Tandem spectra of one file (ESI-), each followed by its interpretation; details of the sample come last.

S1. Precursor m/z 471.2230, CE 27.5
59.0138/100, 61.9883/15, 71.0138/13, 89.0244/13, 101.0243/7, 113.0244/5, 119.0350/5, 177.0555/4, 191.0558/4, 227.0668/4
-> Ion formula C23H35O10-; adduct and structure open. Estimated probability 0.97.
Peak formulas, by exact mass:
59.0138 = C2H3O2-
71.0138 = C3H3O2-
89.0244 = C3H5O3-
101.0243 = C4H5O3-
113.0244 = C5H5O3-
119.0350 = C4H7O4-
177.0555 = C10H9O3-
191.0558 = C7H11O6-

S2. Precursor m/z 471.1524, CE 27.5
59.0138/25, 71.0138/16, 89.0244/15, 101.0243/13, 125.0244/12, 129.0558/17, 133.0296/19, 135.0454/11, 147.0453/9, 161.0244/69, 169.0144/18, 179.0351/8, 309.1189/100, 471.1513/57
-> Ion formula C21H27O12-; adduct and structure open. Estimated probability 1.00.
Peak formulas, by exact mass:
59.0138 = C2H3O2-
71.0138 = C3H3O2-
89.0244 = C3H5O3-
101.0243 = C4H5O3-
125.0244 = C6H5O3-
129.0558 = C6H9O3-
133.0296 = C8H5O2-
135.0454 = C8H7O2-
147.0453 = C9H7O2-
161.0244 = C9H5O3-
169.0144 = C7H5O5-
179.0351 = C9H7O4-
309.1189 = C12H21O9-
471.1513 = precursor

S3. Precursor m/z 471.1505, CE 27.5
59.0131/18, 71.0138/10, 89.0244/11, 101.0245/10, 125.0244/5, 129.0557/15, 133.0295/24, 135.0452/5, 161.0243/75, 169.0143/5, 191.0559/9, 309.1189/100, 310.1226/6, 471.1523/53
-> Ion formula C21H27O12-; adduct and structure open. Likely class: Fatty Acyls. Estimated probability 1.00.
Peak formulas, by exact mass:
59.0131 = C2H3O2-
71.0138 = C3H3O2-
89.0244 = C3H5O3-
101.0245 = C4H5O3-
125.0244 = C6H5O3-
129.0557 = C6H9O3-
133.0295 = C8H5O2-
135.0452 = C8H7O2-
161.0243 = C9H5O3-
169.0143 = C7H5O5-
191.0559 = C7H11O6-
309.1189 = C12H21O9-
471.1523 = precursor

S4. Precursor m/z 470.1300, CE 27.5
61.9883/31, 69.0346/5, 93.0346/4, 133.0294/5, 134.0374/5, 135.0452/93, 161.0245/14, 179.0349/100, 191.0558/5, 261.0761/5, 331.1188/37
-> Ion formula C20H24NO12-; adduct and structure open. Estimated probability 0.97.
Peak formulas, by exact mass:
69.0346 = C4H5O-
93.0346 = C6H5O-
133.0294 = C8H5O2-
135.0452 = C8H7O2-
161.0245 = C9H5O3-
179.0349 = C9H7O4-
191.0558 = C7H11O6-
331.1188 = C18H19O6-

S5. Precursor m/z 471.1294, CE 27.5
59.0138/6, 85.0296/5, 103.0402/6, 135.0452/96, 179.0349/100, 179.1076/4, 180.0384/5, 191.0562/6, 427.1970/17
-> Likely formula C24H24O10 ([M-H]-, ion C24H23O10-). Estimated probability 0.96.
Peak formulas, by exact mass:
59.0138 = C2H3O2-
85.0296 = C4H5O2-
103.0402 = C4H7O3-
135.0452 = C8H7O2-
179.0349 = C9H7O4-
179.1076 = C11H15O2-
191.0562 = C7H11O6-

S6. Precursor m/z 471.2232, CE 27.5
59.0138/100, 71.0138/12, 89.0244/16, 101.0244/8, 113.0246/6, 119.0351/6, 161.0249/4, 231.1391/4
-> Likely formula C23H36O10 ([M-H]-, ion C23H35O10-). Estimated probability 0.74.
Peak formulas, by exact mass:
59.0138 = C2H3O2-
71.0138 = C3H3O2-
89.0244 = C3H5O3-
101.0244 = C4H5O3-
113.0246 = C5H5O3-
119.0351 = C4H7O4-
161.0249 = C9H5O3-
231.1391 = C15H19O2-

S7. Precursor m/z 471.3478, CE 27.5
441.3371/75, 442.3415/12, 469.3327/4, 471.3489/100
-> Ion formula C30H47O4-; adduct and structure open. Estimated probability 0.99.
Peak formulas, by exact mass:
441.3371 = C29H45O3- loss of CH2O
471.3489 = precursor

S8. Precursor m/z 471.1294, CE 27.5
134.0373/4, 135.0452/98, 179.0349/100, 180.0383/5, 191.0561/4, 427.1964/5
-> Likely formula C24H24O10 ([M-H]-, ion C24H23O10-). Estimated probability 0.98.
Peak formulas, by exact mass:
135.0452 = C8H7O2-
179.0349 = C9H7O4-
191.0561 = C7H11O6-

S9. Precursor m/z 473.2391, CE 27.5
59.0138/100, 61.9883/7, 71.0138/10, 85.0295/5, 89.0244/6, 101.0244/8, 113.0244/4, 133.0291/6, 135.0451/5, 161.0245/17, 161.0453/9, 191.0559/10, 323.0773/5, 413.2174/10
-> Ion formula C23H37O10-; adduct and structure open. Likely class: Prenol lipids. Estimated probability 0.99.
Peak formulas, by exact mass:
59.0138 = C2H3O2-
71.0138 = C3H3O2-
85.0295 = C4H5O2-
89.0244 = C3H5O3-
101.0244 = C4H5O3-
113.0244 = C5H5O3-
133.0291 = C8H5O2-
135.0451 = C8H7O2-
161.0245 = C9H5O3-
161.0453 = C6H9O5-
191.0559 = C7H11O6-
413.2174 = C21H33O8- loss of C2H4O2

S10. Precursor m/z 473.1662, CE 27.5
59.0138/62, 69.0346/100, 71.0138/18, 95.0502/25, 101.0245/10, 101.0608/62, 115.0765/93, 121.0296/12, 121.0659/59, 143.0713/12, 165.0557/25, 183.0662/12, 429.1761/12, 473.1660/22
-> Likely formula C21H30O12 ([M-H]-, ion C21H29O12-). Estimated probability 0.98.
Ranked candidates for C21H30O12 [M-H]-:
C=CC1C(OC2OC(COC(=O)CC(C)C)C(O)C(O)C2O)OC=C(C(=O)O)C1CC(=O)O (in silico): 13%
not listed: 87%
Peak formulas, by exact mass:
59.0138 = C2H3O2-
69.0346 = C4H5O-
71.0138 = C3H3O2-
95.0502 = C6H7O-
101.0245 = C4H5O3-
101.0608 = C5H9O2-
115.0765 = C6H11O2-
121.0296 = C7H5O2-
121.0659 = C8H9O-
143.0713 = C7H11O3-
165.0557 = C9H9O3-
183.0662 = C9H11O4-
429.1761 = C20H29O10- loss of CO2
473.1660 = precursor

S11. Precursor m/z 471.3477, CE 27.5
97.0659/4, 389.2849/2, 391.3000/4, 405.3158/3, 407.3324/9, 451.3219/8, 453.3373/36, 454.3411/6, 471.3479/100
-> Ion formula C30H47O4-; adduct and structure open. Estimated probability 1.00.
Peak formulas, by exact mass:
97.0659 = C6H9O-
389.2849 = C28H37O- loss of C2H10O3
391.3000 = C28H39O- loss of C2H8O3
405.3158 = C29H41O- loss of CH6O3
407.3324 = C29H43O- loss of CH2O2 + H2O
453.3373 = C30H45O3- loss of H2O
471.3479 = precursor

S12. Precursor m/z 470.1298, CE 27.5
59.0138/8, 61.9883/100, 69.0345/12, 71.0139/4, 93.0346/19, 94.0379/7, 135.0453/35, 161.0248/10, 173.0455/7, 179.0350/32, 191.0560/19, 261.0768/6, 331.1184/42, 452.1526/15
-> Ion formula C20H24NO12-; adduct and structure open. Estimated probability 0.97.
Peak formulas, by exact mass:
59.0138 = C2H3O2-
69.0345 = C4H5O-
71.0139 = C3H3O2-
93.0346 = C6H5O-
135.0453 = C8H7O2-
161.0248 = C9H5O3-
173.0455 = C7H9O5-
179.0350 = C9H7O4-
191.0560 = C7H11O6-
261.0768 = C14H13O5-
331.1184 = C18H19O6-

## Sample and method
Study organism: Nyssa sinensis
MS platform: Q Exactive
Title: Reference metabolome of Nyssa sinensis, several tissues, redundant spectra removed
